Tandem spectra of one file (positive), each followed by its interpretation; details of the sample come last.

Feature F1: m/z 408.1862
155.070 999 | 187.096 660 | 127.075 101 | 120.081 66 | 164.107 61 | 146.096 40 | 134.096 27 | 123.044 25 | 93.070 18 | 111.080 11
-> Level 4: C17H26O10 | [M+NH4]+. RT = 3.8 min.
Peaks:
- 187.096 C9H15O4+
- 164.107 C10H14NO+
- 155.070 C8H11O3+
- 127.075 C7H11O2+

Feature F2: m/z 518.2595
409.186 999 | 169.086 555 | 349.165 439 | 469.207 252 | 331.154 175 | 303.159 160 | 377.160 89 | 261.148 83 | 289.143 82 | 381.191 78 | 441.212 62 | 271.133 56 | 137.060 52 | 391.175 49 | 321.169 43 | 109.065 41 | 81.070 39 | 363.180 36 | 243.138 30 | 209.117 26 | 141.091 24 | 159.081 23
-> No annotation. RT = 3.9 min

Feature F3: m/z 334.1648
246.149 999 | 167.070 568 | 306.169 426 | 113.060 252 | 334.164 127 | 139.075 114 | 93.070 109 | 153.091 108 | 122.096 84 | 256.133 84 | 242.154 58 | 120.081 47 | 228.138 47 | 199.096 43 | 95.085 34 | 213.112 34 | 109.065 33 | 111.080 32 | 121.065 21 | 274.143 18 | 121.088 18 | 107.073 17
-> The ion is C18H24NO5+. Confidence 1.00. RT = 3.9 min.
Peaks:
- 334.164 C18H24NO5+ (precursor)
- 306.169 C17H24NO4+
- 256.133 C16H18NO2+
- 246.149 C15H20NO2+
- 242.154 C16H20NO+
- 228.138 C15H18NO+
- 199.096 C10H15O4+
- 167.070 C9H11O3+
- 153.091 C9H13O2+
- 139.075 C8H11O2+
- 122.096 C8H12N+
- 120.081 C8H10N+
- 113.060 C6H9O2+
- 93.070 C7H9+

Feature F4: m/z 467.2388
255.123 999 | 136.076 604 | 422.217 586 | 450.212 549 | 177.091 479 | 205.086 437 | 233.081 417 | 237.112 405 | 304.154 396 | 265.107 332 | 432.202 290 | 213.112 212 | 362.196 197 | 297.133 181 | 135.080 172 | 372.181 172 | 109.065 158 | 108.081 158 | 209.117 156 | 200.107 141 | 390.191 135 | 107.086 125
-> The ion is C23H35N2O8+. Confidence 0.90. RT = 3.9 min.
Peaks:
- 450.212 C23H32NO8+
- 432.202 C23H30NO7+
- 422.217 C22H32NO7+
- 390.191 C21H28NO6+
- 372.181 C21H26NO5+
- 362.196 C20H28NO5+
- 304.154 C17H22NO4+
- 297.133 C15H21O6+
- 265.107 C14H17O5+
- 255.123 C13H19O5+
- 237.112 C13H17O4+
- 233.081 C13H13O4+
- 213.112 C11H17O4+
- 209.117 C12H17O3+
- 205.086 C12H13O3+
- 200.107 C13H14NO+
- 177.091 C11H13O2+
- 136.076 C8H10NO+
- 135.080 C9H11O+
- 109.065 C7H9O+
- 108.081 C7H10N+
- 107.086 C8H11+

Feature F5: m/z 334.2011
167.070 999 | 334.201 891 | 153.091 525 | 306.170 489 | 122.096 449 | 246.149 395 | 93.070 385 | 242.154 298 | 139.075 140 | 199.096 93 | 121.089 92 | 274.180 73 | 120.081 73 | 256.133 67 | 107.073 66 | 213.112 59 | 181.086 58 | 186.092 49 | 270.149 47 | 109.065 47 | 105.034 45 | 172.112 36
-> The ion is C19H28NO4+. Confidence 0.98. RT = 3.9 min.
Peaks:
- 334.201 C19H28NO4+ (precursor)
- 306.170 C17H24NO4+
- 274.180 C17H24NO2+
- 270.149 C17H20NO2+
- 256.133 C16H18NO2+
- 246.149 C15H20NO2+
- 242.154 C16H20NO+
- 213.112 C11H17O4+
- 199.096 C10H15O4+
- 186.092 C12H12NO+
- 181.086 C10H13O3+
- 167.070 C9H11O3+
- 153.091 C9H13O2+
- 139.075 C8H11O2+
- 122.096 C8H12N+
- 120.081 C8H10N+
- 109.065 C7H9O+
- 105.034 C7H5O+
- 93.070 C7H9+

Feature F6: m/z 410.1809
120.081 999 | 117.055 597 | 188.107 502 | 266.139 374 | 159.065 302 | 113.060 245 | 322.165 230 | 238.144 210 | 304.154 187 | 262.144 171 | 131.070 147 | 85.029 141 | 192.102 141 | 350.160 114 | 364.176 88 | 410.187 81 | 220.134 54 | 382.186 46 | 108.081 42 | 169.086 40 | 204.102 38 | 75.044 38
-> The ion is C20H28NO8+. Confidence 0.98. RT = 3.9 min.
Peaks:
- 382.186 C19H28NO7+
- 364.176 C19H26NO6+
- 350.160 C18H24NO6+
- 322.165 C17H24NO5+
- 304.154 C17H22NO4+
- 266.139 C14H20NO4+
- 262.144 C15H20NO3+
- 238.144 C13H20NO3+
- 220.134 C13H18NO2+
- 192.102 C11H14NO2+
- 188.107 C12H14NO+
- 159.065 C7H11O4+
- 131.070 C6H11O3+
- 120.081 C8H10N+
- 117.055 C5H9O3+
- 113.060 C6H9O2+
- 108.081 C7H10N+
- 85.029 C4H5O2+

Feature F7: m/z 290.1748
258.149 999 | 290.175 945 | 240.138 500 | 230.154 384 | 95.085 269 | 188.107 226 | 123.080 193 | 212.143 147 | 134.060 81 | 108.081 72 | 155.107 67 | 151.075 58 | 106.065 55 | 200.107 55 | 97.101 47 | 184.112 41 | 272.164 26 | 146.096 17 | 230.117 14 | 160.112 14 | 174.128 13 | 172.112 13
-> The ion is C17H24NO3+. Class: Pyrrolidines. Confidence 1.00. RT = 3.9 min.
Peaks:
- 290.175 C17H24NO3+ (precursor)
- 258.149 C16H20NO2+
- 240.138 C16H18NO+
- 230.154 C15H20NO+
- 212.143 C15H18N+
- 200.107 C13H14NO+
- 188.107 C12H14NO+
- 184.112 C13H14N+
- 155.107 C9H15O2+
- 151.075 C9H11O2+
- 134.060 C8H8NO+
- 123.080 C8H11O+
- 108.081 C7H10N+
- 106.065 C7H8N+
- 97.101 C7H13+
- 95.085 C7H11+

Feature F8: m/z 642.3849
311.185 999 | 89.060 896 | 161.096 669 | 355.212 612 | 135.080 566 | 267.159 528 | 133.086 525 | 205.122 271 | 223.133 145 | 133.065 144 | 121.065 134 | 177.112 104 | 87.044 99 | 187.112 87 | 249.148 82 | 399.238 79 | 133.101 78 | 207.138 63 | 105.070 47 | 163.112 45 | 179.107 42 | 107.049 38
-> Likely formula C33H52O11 ([M+NH4]+, ion C33H56NO11+). Confidence 0.94. RT = 4.0 min.
Peaks:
- 399.238 C21H35O7+
- 355.212 C19H31O6+
- 311.185 C17H27O5+
- 267.159 C15H23O4+
- 249.148 C15H21O3+
- 223.133 C13H19O3+
- 207.138 C13H19O2+
- 205.122 C13H17O2+
- 187.112 C13H15O+
- 179.107 C11H15O2+
- 177.112 C8H17O4+
- 163.112 C11H15O+
- 161.096 C11H13O+
- 135.080 C9H11O+
- 133.101 C10H13+
- 133.086 C6H13O3+
- 133.065 C9H9O+
- 121.065 C8H9O+
- 105.070 C8H9+
- 89.060 C4H9O2+
- 87.044 C4H7O2+
Chance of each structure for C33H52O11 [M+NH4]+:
- CC(C)(c1ccc(OCCOCCOCCOCCO)cc1)c1ccc(OCCOCCOCCOCCOCCO)cc1 (in silico), p=19%
- other, p=81%

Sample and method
Organism or sample type: Homo sapiens
MS platform: Q Exactive
Material: tooth powder
Method: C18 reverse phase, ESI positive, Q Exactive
Clinical group: no disease reported
Extract: methanol-water (1:1)
Title: phase2 1000 teeth
MassIVE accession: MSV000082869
